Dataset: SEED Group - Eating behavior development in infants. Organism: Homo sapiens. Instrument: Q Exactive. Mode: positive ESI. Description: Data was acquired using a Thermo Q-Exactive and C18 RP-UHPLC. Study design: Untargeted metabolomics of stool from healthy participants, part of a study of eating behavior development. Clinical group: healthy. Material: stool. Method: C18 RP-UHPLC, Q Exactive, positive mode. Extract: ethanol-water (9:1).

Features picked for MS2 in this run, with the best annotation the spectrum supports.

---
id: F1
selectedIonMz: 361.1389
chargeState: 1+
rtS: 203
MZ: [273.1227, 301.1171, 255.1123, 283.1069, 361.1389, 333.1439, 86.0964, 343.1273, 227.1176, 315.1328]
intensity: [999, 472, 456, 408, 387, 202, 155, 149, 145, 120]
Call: Likely formula C18H20N2O6 ([M+H]+, ion C18H21N2O6+). Estimated probability 0.93.
Ranked candidates for C18H20N2O6 [M+H]+: CC1=C(CCC(=O)O)C(=Cc2[nH]c(C=O)c(C)c2CCC(=O)O)NC1=O (in silico) (9%); Cc1c(-c2[nH]c(C=O)c(CCC(=O)O)c2C)[nH]c(C=O)c1CCC(=O)O (in silico) (3%); Cc1c(C=O)[nH]c(-c2[nH]c(C=O)c(C)c2CCC(=O)O)c1CCC(=O)O (in silico) (3%); other (85%)
Assigned peaks: 86.0964 C5H12N+; 227.1176 C14H15N2O+ (C4H6O5 lost); 255.1123 C15H15N2O2+ (C3H6O4 lost); 273.1227 C15H17N2O3+ (C3H4O3 lost); 283.1069 C16H15N2O3+ (C2H6O3 lost); 301.1171 C16H17N2O4+ (C2H4O2 lost); 315.1328 C17H19N2O4+ (CH2O2 lost); 333.1439 C17H21N2O5+ (CO lost); 343.1273 C18H19N2O5+ (H2O lost); 361.1389 precursor

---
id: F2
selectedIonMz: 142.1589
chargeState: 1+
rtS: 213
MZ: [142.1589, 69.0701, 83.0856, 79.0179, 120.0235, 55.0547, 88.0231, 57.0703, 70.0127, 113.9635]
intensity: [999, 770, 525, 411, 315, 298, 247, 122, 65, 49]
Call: Ion formula C9H20N+; adduct and structure open. Estimated probability 0.97.
Assigned peaks: 55.0547 C4H7+ (C5H13N lost); 57.0703 C4H9+ (C5H11N lost); 69.0701 C5H9+ (C4H11N lost); 83.0856 C6H11+ (C3H9N lost); 142.1589 precursor

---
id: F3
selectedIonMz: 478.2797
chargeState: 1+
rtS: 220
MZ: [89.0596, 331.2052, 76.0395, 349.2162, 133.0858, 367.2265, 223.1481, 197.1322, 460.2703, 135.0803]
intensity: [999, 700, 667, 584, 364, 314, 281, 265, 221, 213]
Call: Best ion formula, uncertain: C26H40NO7+. Class: Steroids and steroid derivatives. Estimated probability 0.82.
Assigned peaks: 76.0395 C2H6NO2+; 135.0803 C9H11O+; 197.1322 C15H17+; 223.1481 C17H19+; 331.2052 C24H27O+ (C2H13NO6 lost); 349.2162 C24H29O2+ (C2H11NO5 lost); 367.2265 C24H31O3+ (C2H9NO4 lost); 460.2703 C26H38NO6+ (H2O lost)

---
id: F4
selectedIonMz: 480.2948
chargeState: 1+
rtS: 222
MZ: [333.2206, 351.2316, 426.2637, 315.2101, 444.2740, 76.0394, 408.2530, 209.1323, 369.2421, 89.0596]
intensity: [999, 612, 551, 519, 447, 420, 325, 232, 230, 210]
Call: Ion formula C26H42NO7+; adduct and structure open. Estimated probability 0.99.
Assigned peaks: 76.0394 C2H6NO2+; 209.1323 C16H17+; 315.2101 C24H27+ (C2H15NO7 lost); 333.2206 C24H29O+ (C2H13NO6 lost); 351.2316 C24H31O2+ (C2H11NO5 lost); 369.2421 C24H33O3+ (C2H9NO4 lost); 408.2530 C26H34NO3+ (H8O4 lost); 426.2637 C26H36NO4+ (3 H2O lost); 444.2740 C26H38NO5+ (2 H2O lost)

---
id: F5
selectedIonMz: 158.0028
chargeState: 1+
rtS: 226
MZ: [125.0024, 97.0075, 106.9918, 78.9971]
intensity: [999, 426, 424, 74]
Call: No annotation.

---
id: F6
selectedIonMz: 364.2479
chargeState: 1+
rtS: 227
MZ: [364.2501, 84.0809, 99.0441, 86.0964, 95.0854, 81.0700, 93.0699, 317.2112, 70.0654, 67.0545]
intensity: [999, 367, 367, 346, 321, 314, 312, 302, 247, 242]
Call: Ion formula C21H34NO4+; adduct and structure open. Estimated probability 0.95.
Assigned peaks: 67.0545 C5H7+; 70.0654 C4H8N+; 81.0700 C6H9+; 84.0809 C5H10N+; 86.0964 C5H12N+; 93.0699 C7H9+; 95.0854 C7H11+; 99.0441 C5H7O2+; 317.2112 C20H29O3+ (CH5NO lost); 364.2501 precursor

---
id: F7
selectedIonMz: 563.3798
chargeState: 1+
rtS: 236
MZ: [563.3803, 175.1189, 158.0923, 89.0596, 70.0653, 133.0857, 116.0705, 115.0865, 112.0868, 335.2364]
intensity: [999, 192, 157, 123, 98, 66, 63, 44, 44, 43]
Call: Level 3: related to the [M+H]+ ion of Arg-CA, CC(CCC(=O)NC(CCCN=C(N)N)C(=O)O)C1CCC2C3C(O)CC4CC(O)CCC4(C)C3CC(O)C12C, with -H2 (-2.0157 Da). Likely C30H50N4O6, observed as [M+H]+. The formula is firmer than the structure.
Assigned peaks: 70.0653 C4H8N+; 112.0868 C5H10N3+; 115.0865 C5H11N2O+; 116.0705 C5H10NO2+; 158.0923 C6H12N3O2+; 175.1189 C6H15N4O2+; 563.3803 precursor

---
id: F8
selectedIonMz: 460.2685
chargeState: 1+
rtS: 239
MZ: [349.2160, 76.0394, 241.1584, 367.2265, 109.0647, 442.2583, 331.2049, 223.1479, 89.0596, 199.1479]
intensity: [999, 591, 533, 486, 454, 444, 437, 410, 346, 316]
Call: Ion formula C26H38NO6+; adduct and structure open. Class: Steroids and steroid derivatives. Estimated probability 0.98.
Assigned peaks: 76.0394 C2H6NO2+; 109.0647 C7H9O+; 199.1479 C15H19+; 223.1479 C17H19+; 241.1584 C17H21O+; 331.2049 C24H27O+ (C2H11NO5 lost); 349.2160 C24H29O2+ (C2H9NO4 lost); 367.2265 C24H31O3+ (C2H7NO3 lost); 442.2583 C26H36NO5+ (H2O lost)

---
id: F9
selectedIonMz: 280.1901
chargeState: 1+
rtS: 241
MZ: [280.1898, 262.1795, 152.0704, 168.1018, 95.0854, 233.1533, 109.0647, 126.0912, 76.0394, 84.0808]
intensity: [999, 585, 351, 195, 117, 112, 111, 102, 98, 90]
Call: Likely formula C16H25NO3 ([M+H]+, ion C16H26NO3+). Estimated probability 0.93.
Assigned peaks: 76.0394 C2H6NO2+; 84.0808 C5H10N+ (C11H16O3 lost); 95.0854 C7H11+ (C9H15NO3 lost); 109.0647 C7H9O+ (C9H17NO2 lost); 126.0912 C7H12NO+ (C9H14O2 lost); 152.0704 C8H10NO2+ (C8H16O lost); 168.1018 C9H14NO2+ (C7H12O lost); 233.1533 C15H21O2+ (CH5NO lost); 262.1795 C16H24NO2+ (H2O lost); 280.1898 precursor

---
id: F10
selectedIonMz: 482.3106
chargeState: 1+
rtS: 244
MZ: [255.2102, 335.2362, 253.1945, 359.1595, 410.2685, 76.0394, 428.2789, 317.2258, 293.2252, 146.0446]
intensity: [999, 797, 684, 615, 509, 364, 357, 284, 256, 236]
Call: Likely formula C26H43NO7 ([M+H]+, ion C26H44NO7+). Class: Steroids and steroid derivatives. Estimated probability 0.97.
Assigned peaks: 76.0394 C2H6NO2+; 146.0446 C5H8NO4+; 253.1945 C19H25+; 255.2102 C19H27+; 317.2258 C24H29+ (C2H15NO7 lost); 335.2362 C24H31O+ (C2H13NO6 lost); 410.2685 C26H36NO3+ (H8O4 lost); 428.2789 C26H38NO4+ (3 H2O lost)

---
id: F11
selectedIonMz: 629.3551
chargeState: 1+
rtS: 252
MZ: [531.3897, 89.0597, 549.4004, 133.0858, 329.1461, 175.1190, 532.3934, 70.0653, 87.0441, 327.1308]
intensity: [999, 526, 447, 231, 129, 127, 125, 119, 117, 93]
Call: Likely formula C30H52N4O8S ([M+H]+, ion C30H53N4O8S+). Class: Steroids and steroid derivatives. Estimated probability 0.94.
Assigned peaks: 70.0653 C4H8N+; 87.0441 C4H7O2+; 175.1190 C6H15N4O2+; 329.1461 C13H21N4O6+; 531.3897 C30H51N4O4+ (H2O4S lost); 549.4004 C30H53N4O5+ (SO3 lost)

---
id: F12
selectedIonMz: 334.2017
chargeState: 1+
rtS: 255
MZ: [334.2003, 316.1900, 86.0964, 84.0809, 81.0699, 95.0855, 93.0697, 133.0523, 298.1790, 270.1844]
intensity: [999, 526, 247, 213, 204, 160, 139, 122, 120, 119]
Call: Best ion formula, uncertain: C19H28NO4+. Estimated probability 0.80.
Assigned peaks: 81.0699 C6H9+; 84.0809 C5H10N+; 86.0964 C5H12N+; 93.0697 C7H9+; 95.0855 C7H11+; 133.0523 C8H7NO+•; 270.1844 C18H24NO+ (CH2O2 + H2O lost); 298.1790 C19H24NO2+ (2 H2O lost); 316.1900 C19H26NO3+ (H2O lost); 334.2003 precursor

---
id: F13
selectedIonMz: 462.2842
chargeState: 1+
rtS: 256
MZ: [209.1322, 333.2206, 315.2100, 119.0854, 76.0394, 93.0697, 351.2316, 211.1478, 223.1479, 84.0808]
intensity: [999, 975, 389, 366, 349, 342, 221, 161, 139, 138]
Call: Likely formula C26H39NO6 ([M+H]+, ion C26H40NO6+). Estimated probability 0.84.
Ranked candidates for C26H39NO6 [M+H]+: CC(CCC(=O)NCC(=O)O)C1CCC2C3C(O)CC4CC(=O)C=CC4(C)C3CC(O)C12C (in silico) (10%); other (90%)
Assigned peaks: 76.0394 C2H6NO2+; 84.0808 C5H10N+; 93.0697 C7H9+; 119.0854 C9H11+; 209.1322 C16H17+; 211.1478 C16H19+; 223.1479 C17H19+; 315.2100 C24H27+ (C2H13NO6 lost); 333.2206 C24H29O+ (C2H11NO5 lost); 351.2316 C24H31O2+ (C2H9NO4 lost)

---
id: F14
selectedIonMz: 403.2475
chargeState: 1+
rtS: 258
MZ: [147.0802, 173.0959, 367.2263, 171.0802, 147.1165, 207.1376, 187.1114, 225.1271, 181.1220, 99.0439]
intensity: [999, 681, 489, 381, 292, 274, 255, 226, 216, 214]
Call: Likely formula C24H34O5 ([M+H]+, ion C24H35O5+). Class: Steroids and steroid derivatives. Estimated probability 0.99.
Assigned peaks: 99.0439 C5H7O2+; 147.0802 C10H11O+; 147.1165 C11H15+; 171.0802 C12H11O+; 173.0959 C12H13O+; 181.1220 C11H17O2+; 187.1114 C13H15O+; 207.1376 C13H19O2+ (C11H16O3 lost); 225.1271 C16H17O+ (C8H18O4 lost); 367.2263 C24H31O3+ (2 H2O lost)

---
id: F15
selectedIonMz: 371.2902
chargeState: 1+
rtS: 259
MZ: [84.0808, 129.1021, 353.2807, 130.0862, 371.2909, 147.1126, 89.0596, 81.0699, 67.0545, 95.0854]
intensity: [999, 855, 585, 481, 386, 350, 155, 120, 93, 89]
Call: Level 3: related to the [M+H]+ ion of 3-hydroxylauroyl lysine, CCCCCCCCCC(O)CC(=O)NC(CCCCN)C(=O)O, with +C2H2 (+26.0157 Da). Formula C20H38N2O4, [M+H]+. Suggests C2H2 more (two carbons and a double bond). Treat the relationship as a lead only.
Assigned peaks: 67.0545 C5H7+; 81.0699 C6H9+; 84.0808 C5H10N+; 95.0854 C7H11+; 129.1021 C6H13N2O+; 130.0862 C6H12NO2+; 147.1126 C6H15N2O2+; 353.2807 C20H37N2O3+ (H2O lost); 371.2909 precursor

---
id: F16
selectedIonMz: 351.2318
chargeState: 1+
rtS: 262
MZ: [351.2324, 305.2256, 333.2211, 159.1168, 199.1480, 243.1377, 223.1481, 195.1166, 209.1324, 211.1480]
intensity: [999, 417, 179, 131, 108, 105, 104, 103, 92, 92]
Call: Ion formula C24H31O2+; adduct and structure open. Class: Steroids and steroid derivatives. Estimated probability 1.00.
Assigned peaks: 159.1168 C12H15+ (C12H16O2 lost); 195.1166 C15H15+ (C9H16O2 lost); 199.1480 C15H19+ (C9H12O2 lost); 209.1324 C16H17+ (C8H14O2 lost); 211.1480 C16H19+ (C8H12O2 lost); 223.1481 C17H19+ (C7H12O2 lost); 243.1377 C16H19O2+ (C8H12 lost); 305.2256 C23H29+ (CH2O2 lost); 333.2211 C24H29O+ (H2O lost); 351.2324 precursor

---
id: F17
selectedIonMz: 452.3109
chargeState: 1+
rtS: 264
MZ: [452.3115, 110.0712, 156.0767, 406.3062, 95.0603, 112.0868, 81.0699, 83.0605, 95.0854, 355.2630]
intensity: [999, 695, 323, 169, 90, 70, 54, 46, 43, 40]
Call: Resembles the [M+H-H2O]+ spectrum of His-CA (CC(CCC(=O)NC(Cc1c[nH]cn1)C(=O)O)C1CCC2C3C(O)CC4CC(O)CCC4(C)C3CC(O)C12C, m/z 528.3432); the precursor differs by -C6H4. That gives C24H42N3O5+. The formula is firmer than the structure.
Assigned peaks: 81.0699 C6H9+; 83.0605 C4H7N2+; 95.0603 C5H7N2+; 95.0854 C7H11+; 110.0712 C5H8N3+; 112.0868 C5H10N3+; 156.0767 C6H10N3O2+; 452.3115 precursor

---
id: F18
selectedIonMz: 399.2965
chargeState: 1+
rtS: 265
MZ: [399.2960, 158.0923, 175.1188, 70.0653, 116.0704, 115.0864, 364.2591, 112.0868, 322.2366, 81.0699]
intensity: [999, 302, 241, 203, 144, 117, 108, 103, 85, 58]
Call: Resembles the [M+H]+ spectrum of 3-hydroxytridecanoyl arginine (CCCCCCCCCCC(O)CC(=O)NC(CCCNC(=N)N)C(=O)O, m/z 387.2966); the precursor differs by +C. Ion C20H39N4O4+, neutral C20H38N4O4. The formula is firmer than the structure.
Assigned peaks: 70.0653 C4H8N+; 81.0699 C6H9+; 112.0868 C5H10N3+; 115.0864 C5H11N2O+; 116.0704 C5H10NO2+; 158.0923 C6H12N3O2+; 175.1188 C6H15N4O2+; 322.2366 C19H32NO3+ (CH7N3O lost); 364.2591 C20H34N3O3+ (H2O + NH3 lost); 399.2960 precursor

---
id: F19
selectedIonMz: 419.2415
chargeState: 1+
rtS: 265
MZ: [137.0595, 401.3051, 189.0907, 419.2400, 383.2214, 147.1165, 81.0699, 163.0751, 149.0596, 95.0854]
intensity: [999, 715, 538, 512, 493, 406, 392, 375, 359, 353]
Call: Ion formula C24H35O6+; adduct and structure open. Class: Steroids and steroid derivatives. Estimated probability 1.00.
Assigned peaks: 81.0699 C6H9+; 95.0854 C7H11+; 137.0595 C8H9O2+; 147.1165 C11H15+; 149.0596 C9H9O2+; 163.0751 C10H11O2+; 189.0907 C12H13O2+; 383.2214 C24H31O4+ (2 H2O lost); 419.2400 precursor

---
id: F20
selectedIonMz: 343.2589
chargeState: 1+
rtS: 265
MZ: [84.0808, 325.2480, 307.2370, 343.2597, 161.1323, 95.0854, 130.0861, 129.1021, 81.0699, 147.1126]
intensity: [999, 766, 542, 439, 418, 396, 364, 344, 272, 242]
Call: Ion formula C18H35N2O4+; adduct and structure open. Estimated probability 1.00.
Assigned peaks: 81.0699 C6H9+; 84.0808 C5H10N+; 95.0854 C7H11+; 129.1021 C6H13N2O+; 130.0861 C6H12NO2+; 147.1126 C6H15N2O2+ (C12H20O2 lost); 161.1323 C12H17+ (C6H18N2O4 lost); 307.2370 C18H31N2O2+ (2 H2O lost); 325.2480 C18H33N2O3+ (H2O lost); 343.2597 precursor

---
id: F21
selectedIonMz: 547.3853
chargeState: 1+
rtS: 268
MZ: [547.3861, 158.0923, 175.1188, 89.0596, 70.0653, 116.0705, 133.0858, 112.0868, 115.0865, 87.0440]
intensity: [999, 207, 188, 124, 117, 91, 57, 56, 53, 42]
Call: Likely formula C30H50N4O5 ([M+H]+, ion C30H51N4O5+). Estimated probability 0.83.
Assigned peaks: 70.0653 C4H8N+; 87.0440 C4H7O2+; 112.0868 C5H10N3+; 115.0865 C5H11N2O+; 116.0705 C5H10NO2+; 158.0923 C6H12N3O2+; 175.1188 C6H15N4O2+; 547.3861 precursor

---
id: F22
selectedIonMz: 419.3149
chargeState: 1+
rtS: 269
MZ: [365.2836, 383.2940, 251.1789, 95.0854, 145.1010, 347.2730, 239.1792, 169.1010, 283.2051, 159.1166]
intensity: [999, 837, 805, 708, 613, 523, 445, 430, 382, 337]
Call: Level 3: related to the [M+H]+ ion of 3a,7k-chenodeoxy-cholic-acid, CC(CCC(=O)O)C1CCC2C3C(=O)CC4CC(O)CCC4(C)C3CCC12C, with +C2H4 (+28.0313 Da). Formula C26H42O4, [M+H]+. The scaffold is a hypothesis.
Assigned peaks: 95.0854 C7H11+; 145.1010 C11H13+; 159.1166 C12H15+; 347.2730 C26H35+ (H8O4 lost); 365.2836 C26H37O+ (3 H2O lost); 383.2940 C26H39O2+ (2 H2O lost)

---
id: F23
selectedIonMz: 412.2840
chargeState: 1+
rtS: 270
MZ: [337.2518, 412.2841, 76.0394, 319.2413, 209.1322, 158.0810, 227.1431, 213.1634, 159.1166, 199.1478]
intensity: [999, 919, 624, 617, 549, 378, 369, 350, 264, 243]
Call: Ion formula C26H38NO3+; adduct and structure open. Class: Steroids and steroid derivatives. Estimated probability 0.99.
Assigned peaks: 76.0394 C2H6NO2+; 158.0810 C7H12NO3+; 159.1166 C12H15+; 199.1478 C15H19+; 209.1322 C16H17+; 213.1634 C16H21+ (C10H17NO3 lost); 227.1431 C16H19O+ (C10H19NO2 lost); 319.2413 C24H31+ (C2H7NO3 lost); 337.2518 C24H33O+ (C2H5NO2 lost); 412.2841 precursor

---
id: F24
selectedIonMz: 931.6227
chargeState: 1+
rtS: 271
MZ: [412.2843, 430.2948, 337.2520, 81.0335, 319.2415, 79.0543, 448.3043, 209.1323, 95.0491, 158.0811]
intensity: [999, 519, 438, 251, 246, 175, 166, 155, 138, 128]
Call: Ion formula C52H87N2O12+; adduct and structure open. Class: Steroids and steroid derivatives. Estimated probability 1.00.
Ranked candidates for C26H43NO6 [2M+H]+: glycocholic acid, CC(CCC(=O)NCC(=O)O)C1CCC2C3C(O)CC4CC(O)CCC4(C)C3CC(O)C12C (30%); CC(CCC(=O)NCC(=O)O)C1CCC2C3(O)CCC4CC(O)CCC4(C)C3CC(O)C12C (8%); glycohyocholic acid, CC(CCC(=O)NCC(=O)O)C1CCC2C3C(O)C(O)C4CC(O)CCC4(C)C3CCC12C (5%); other (57%)
Assigned peaks: 79.0543 C6H7+; 81.0335 C5H5O+; 95.0491 C6H7O+; 158.0811 C7H12NO3+; 209.1323 C16H17+; 319.2415 C24H31+; 337.2520 C24H33O+; 412.2843 C26H38NO3+; 430.2948 C26H40NO4+; 448.3043 C26H42NO5+

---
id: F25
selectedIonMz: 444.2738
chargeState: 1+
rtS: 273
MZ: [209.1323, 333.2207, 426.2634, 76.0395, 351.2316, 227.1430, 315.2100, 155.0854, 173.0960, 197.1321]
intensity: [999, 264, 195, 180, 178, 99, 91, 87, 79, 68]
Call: Ion formula C26H38NO5+; adduct and structure open. Class: Steroids and steroid derivatives. Estimated probability 1.00.
Assigned peaks: 76.0395 C2H6NO2+; 155.0854 C12H11+; 173.0960 C12H13O+; 197.1321 C15H17+; 209.1323 C16H17+; 227.1430 C16H19O+; 315.2100 C24H27+ (C2H11NO5 lost); 333.2207 C24H29O+ (C2H9NO4 lost); 351.2316 C24H31O2+ (C2H7NO3 lost); 426.2634 C26H36NO4+ (H2O lost)

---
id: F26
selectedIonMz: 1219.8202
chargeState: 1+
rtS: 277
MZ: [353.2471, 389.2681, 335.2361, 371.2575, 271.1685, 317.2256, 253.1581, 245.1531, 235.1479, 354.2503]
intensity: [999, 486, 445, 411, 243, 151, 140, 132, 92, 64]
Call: Not annotated.

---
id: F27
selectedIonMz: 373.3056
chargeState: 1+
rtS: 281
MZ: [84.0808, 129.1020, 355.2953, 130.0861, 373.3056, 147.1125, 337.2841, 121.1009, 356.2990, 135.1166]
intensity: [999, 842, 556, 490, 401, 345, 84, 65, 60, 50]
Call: Likely formula C20H40N2O4 ([M+H]+, ion C20H41N2O4+). Estimated probability 0.96.
Assigned peaks: 84.0808 C5H10N+; 129.1020 C6H13N2O+; 130.0861 C6H12NO2+; 135.1166 C10H15+; 147.1125 C6H15N2O2+; 337.2841 C20H37N2O2+ (2 H2O lost); 355.2953 C20H39N2O3+ (H2O lost); 373.3056 precursor

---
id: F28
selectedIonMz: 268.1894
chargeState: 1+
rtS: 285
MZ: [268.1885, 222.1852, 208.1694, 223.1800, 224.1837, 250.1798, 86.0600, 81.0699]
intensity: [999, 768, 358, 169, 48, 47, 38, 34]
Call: Not annotated.

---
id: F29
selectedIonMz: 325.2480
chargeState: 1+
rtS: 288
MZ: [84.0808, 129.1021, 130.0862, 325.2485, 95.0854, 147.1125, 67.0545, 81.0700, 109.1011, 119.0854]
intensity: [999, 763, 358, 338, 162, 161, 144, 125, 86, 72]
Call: Likely formula C18H32N2O3 ([M+H]+, ion C18H33N2O3+). Class: Carboxylic acids and derivatives. Estimated probability 0.89.
Assigned peaks: 67.0545 C5H7+; 81.0700 C6H9+; 84.0808 C5H10N+; 95.0854 C7H11+; 109.1011 C8H13+; 119.0854 C9H11+; 129.1021 C6H13N2O+ (C12H20O2 lost); 130.0862 C6H12NO2+ (C12H21NO lost); 147.1125 C6H15N2O2+ (C12H18O lost); 325.2485 precursor

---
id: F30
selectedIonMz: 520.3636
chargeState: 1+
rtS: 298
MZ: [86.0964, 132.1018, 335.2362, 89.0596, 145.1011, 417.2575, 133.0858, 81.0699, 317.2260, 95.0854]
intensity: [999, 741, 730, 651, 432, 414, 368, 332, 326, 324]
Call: Best ion formula, uncertain: C30H50NO6+. Estimated probability 0.56.
Assigned peaks: 81.0699 C6H9+; 86.0964 C5H12N+; 95.0854 C7H11+; 132.1018 C6H14NO2+; 145.1011 C11H13+

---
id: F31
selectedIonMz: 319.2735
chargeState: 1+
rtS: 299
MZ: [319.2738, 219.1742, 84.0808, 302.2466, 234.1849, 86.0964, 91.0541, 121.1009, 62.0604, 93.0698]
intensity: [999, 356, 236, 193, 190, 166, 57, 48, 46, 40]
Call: Likely formula C20H34N2O ([M+H]+, ion C20H35N2O+). Estimated probability 0.71.
Assigned peaks: 62.0604 C2H8NO+; 84.0808 C5H10N+; 86.0964 C5H12N+; 91.0541 C7H7+; 93.0698 C7H9+; 219.1742 C15H23O+ (C5H12N2 lost); 234.1849 C15H24NO+ (C5H11N lost); 302.2466 C20H32NO+ (NH3 lost); 319.2738 precursor

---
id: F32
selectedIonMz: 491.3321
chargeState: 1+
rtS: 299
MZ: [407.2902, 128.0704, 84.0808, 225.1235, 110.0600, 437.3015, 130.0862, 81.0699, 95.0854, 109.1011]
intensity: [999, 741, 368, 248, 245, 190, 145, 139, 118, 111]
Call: Likely formula C24H46N2O8 ([M+H]+, ion C24H47N2O8+). Estimated probability 0.93.
Ranked candidates for C24H46N2O8 [M+H]+: CCCCCCCCCCCC(=O)NC(CCCCNC1C(O)OC(CO)C(O)C1O)C(=O)O (in silico) (6%); CCCCCCCCCCCC(=O)NCCCCC(NCC(=O)C(O)C(O)C(O)CO)C(=O)O (in silico) (4%); other (90%)
Assigned peaks: 81.0699 C6H9+; 84.0808 C5H10N+; 95.0854 C7H11+; 109.1011 C8H13+; 110.0600 C6H8NO+; 128.0704 C6H10NO2+; 130.0862 C6H12NO2+; 225.1235 C11H17N2O3+; 407.2902 C23H39N2O4+ (CH8O4 lost); 437.3015 C24H41N2O5+ (3 H2O lost)

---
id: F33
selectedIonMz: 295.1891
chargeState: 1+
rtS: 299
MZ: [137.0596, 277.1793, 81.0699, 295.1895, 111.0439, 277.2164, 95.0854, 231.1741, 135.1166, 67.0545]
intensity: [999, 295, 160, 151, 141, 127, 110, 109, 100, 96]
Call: Likely formula C17H26O4 ([M+H]+, ion C17H27O4+). Estimated probability 0.82.
Assigned peaks: 67.0545 C5H7+; 81.0699 C6H9+; 95.0854 C7H11+; 111.0439 C6H7O2+ (C11H20O2 lost); 135.1166 C10H15+ (C7H12O4 lost); 137.0596 C8H9O2+ (C9H18O2 lost); 231.1741 C16H23O+ (CH2O2 + H2O lost); 277.1793 C17H25O3+ (H2O lost); 295.1895 precursor

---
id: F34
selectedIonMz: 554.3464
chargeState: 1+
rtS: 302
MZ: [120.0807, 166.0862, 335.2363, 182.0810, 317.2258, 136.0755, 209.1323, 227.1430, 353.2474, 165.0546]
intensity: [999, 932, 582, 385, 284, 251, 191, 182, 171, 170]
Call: Likely formula C33H47NO6 ([M+H]+, ion C33H48NO6+). Class: Steroids and steroid derivatives. Estimated probability 0.96.
Ranked candidates for C33H47NO6 [M+H]+: CC(CCC(=O)NC(Cc1ccccc1)C(=O)O)C1CCC2C3C(=O)CC4CC(O)CCC4(C)C3CC(O)C12C (in silico) (13%); other (87%)
Assigned peaks: 120.0807 C8H10N+; 136.0755 C8H10NO+; 165.0546 C9H9O3+; 166.0862 C9H12NO2+; 182.0810 C9H12NO3+; 209.1323 C16H17+; 227.1430 C16H19O+; 317.2258 C24H29+; 335.2363 C24H31O+; 353.2474 C24H33O2+

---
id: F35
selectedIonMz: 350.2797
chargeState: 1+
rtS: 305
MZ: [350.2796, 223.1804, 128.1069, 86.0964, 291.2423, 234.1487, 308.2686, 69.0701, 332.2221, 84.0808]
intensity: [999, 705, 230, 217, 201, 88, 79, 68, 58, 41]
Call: Ion formula C20H36N3O2+; adduct and structure open. Estimated probability 0.96.
Assigned peaks: 69.0701 C5H9+; 84.0808 C5H10N+; 86.0964 C5H12N+; 128.1069 C7H14NO+; 223.1804 C13H23N2O+ (C7H13NO lost); 234.1487 C14H20NO2+ (C6H16N2 lost); 291.2423 C18H31N2O+ (C2H5NO lost); 308.2686 C18H34N3O+ (C2H2O lost); 350.2796 precursor

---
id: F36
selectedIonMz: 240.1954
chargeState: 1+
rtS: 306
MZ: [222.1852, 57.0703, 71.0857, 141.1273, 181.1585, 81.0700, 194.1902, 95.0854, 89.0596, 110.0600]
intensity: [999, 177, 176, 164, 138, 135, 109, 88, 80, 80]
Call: Ion formula C14H26NO2+; adduct and structure open. Estimated probability 0.99.
Assigned peaks: 57.0703 C4H9+ (C10H17NO2 lost); 71.0857 C5H11+ (C9H15NO2 lost); 81.0700 C6H9+ (C8H17NO2 lost); 95.0854 C7H11+ (C7H15NO2 lost); 110.0600 C6H8NO+ (C8H18O lost); 141.1273 C9H17O+ (C5H9NO lost); 181.1585 C12H21O+ (C2H5NO lost); 194.1902 C13H24N+ (CH2O2 lost); 222.1852 C14H24NO+ (H2O lost)

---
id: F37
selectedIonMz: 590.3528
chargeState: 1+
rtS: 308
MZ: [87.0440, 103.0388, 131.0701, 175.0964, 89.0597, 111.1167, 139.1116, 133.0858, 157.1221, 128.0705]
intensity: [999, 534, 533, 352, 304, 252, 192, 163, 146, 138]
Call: Likely formula C29H48O11 ([M+NH4]+, ion C29H52NO11+). Estimated probability 0.96.
Assigned peaks: 87.0440 C4H7O2+; 89.0597 C4H9O2+; 103.0388 C4H7O3+; 111.1167 C8H15+; 131.0701 C6H11O3+; 139.1116 C9H15O+; 157.1221 C9H17O2+; 175.0964 C8H15O4+

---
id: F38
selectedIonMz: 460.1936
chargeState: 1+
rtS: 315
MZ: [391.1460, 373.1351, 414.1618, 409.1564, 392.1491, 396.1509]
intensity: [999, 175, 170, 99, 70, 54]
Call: No annotation.
